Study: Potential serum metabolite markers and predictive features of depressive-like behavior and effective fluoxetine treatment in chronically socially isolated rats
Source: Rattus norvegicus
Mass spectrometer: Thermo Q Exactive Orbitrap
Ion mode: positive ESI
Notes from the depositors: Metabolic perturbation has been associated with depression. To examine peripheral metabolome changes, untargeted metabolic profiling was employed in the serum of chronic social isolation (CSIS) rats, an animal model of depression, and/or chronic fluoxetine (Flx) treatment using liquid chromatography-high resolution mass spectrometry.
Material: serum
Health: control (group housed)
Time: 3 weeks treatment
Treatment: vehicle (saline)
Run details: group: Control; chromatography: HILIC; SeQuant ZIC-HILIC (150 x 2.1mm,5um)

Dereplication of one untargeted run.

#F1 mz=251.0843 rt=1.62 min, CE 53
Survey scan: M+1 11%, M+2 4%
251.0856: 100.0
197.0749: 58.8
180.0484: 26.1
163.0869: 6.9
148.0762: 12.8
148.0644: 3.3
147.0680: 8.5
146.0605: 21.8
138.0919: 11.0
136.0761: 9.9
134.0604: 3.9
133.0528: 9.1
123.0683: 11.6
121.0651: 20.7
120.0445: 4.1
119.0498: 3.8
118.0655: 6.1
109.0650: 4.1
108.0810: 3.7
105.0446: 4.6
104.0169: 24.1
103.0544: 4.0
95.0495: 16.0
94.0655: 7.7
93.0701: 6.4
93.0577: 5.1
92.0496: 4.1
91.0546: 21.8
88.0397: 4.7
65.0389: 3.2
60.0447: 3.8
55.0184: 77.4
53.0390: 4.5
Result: Best ion formula, uncertain: C12H15N2O2S+. Estimated probability 0.71.
Fragment ions: 53.0390 C4H5+; 55.0184 C3H3O+; 60.0447 C2H6NO+; 65.0389 C5H5+; 88.0397 C3H6NO2+; 91.0546 C7H7+; 92.0496 C6H6N+; 93.0701 C7H9+; 94.0655 C6H8N+; 95.0495 C6H7O+; 103.0544 C8H7+; 104.0169 C3H6NOS+; 105.0446 C6H5N2+; 108.0810 C7H10N+; 109.0650 C7H9O+; 118.0655 C8H8N+; 119.0498 C8H7O+; 120.0445 C7H6NO+; 121.0651 C8H9O+; 123.0683 C7H9NO+•; 133.0528 C8H7NO+•; 134.0604 C8H8NO+; 136.0761 C8H10NO+; 138.0919 C8H12NO+; 146.0605 C9H8NO+; 147.0680 C9H9NO+•; 148.0762 C9H10NO+; 163.0869 C9H11N2O+ loss of C3H4OS; 180.0484 C9H10NOS+ loss of C3H5NO; 197.0749 C9H13N2OS+ loss of C3H2O; 251.0856 C12H15N2O2S+ precursor

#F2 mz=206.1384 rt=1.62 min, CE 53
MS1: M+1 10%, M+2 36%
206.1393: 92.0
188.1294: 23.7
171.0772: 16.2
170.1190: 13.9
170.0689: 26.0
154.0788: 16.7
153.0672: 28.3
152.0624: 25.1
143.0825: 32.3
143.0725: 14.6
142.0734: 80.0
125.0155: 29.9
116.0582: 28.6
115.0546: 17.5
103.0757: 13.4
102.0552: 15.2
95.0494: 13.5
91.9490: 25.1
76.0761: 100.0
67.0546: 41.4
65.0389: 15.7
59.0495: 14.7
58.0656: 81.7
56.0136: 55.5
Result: Likely formula C9H19NO4 ([M+H]+, ion C9H20NO4+). Estimated probability 0.99.
Fragment ions: 56.0136 C2H2NO+; 58.0656 C3H8N+; 59.0495 C3H7O+; 65.0389 C5H5+; 67.0546 C5H7+; 76.0761 C3H10NO+; 95.0494 C6H7O+; 102.0552 C4H8NO2+; 103.0757 C5H11O2+; 170.1190 C9H16NO2+ loss of 2 H2O; 188.1294 C9H18NO3+ loss of H2O; 206.1393 C9H20NO4+ precursor
Structure candidates for C9H19NO4 [M+H]+, most likely first: Dexpanthenol, CC(C)(CO)C(O)C(=O)NCCCO, p=0.30; 2,4-dihydroxy-N-(3-hydroxypropyl)-2,3-dimethylbutanamide, CC(CO)C(C)(O)C(=O)NCCCO, p=0.10; something else, p=0.60

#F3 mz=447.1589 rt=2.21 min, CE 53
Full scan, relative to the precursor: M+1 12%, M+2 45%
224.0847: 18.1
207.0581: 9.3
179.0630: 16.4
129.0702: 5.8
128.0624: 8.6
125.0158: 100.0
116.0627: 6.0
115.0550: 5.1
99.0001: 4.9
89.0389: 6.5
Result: Composition C24H29Cl2N2O2+; not identified further. Estimated probability 0.96.
Fragment ions: 89.0389 C7H5+; 99.0001 C5H4Cl+; 115.0550 C9H7+; 125.0158 C7H6Cl+; 129.0702 C10H9+; 179.0630 C11H12Cl+; 207.0581 C12H12ClO+; 224.0847 C12H15ClNO+
Structure candidates for C12H14ClNO [2M+H]+, most likely first: Norketamine, NC1(c2ccccc2Cl)CCCCC1=O, p=0.30; something else, p=0.70

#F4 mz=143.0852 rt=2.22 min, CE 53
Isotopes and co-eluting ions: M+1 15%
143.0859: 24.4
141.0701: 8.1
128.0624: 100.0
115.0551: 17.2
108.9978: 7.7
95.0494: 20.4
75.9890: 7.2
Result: Composition C11H11+; not identified further. Estimated probability 1.00.
Fragment ions: 115.0551 C9H7+ loss of C2H4; 128.0624 C10H8+•; 143.0859 C11H11+ precursor

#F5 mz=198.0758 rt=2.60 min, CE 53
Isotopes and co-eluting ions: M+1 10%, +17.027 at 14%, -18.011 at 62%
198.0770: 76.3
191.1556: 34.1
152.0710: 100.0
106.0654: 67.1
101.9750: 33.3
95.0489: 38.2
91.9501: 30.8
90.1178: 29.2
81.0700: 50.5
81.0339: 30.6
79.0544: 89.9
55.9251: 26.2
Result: Composition C9H12NO4+; not identified further. Estimated probability 0.99.
Fragment ions: 79.0544 C6H7+; 81.0339 C5H5O+; 81.0700 C6H9+; 95.0489 C6H7O+; 106.0654 C7H8N+ loss of C2H4O4; 152.0710 C8H10NO2+ loss of CH2O2; 198.0770 C9H12NO4+ precursor
Structure candidates for C9H11NO4 [M+H]+, most likely first: 2-(4-hydroxy-3,5-dimethyl-6-oxo-1H-pyridin-2-yl)acetic acid, Cc1c(O)nc(CC(=O)O)c(C)c1O, p=0.17; dopa, NC(Cc1ccc(O)c(O)c1)C(=O)O, p=0.12; CC1(O)CC2CC(=O)C1C(C(=O)O)=N2 (in silico), p=0.03; something else, p=0.68
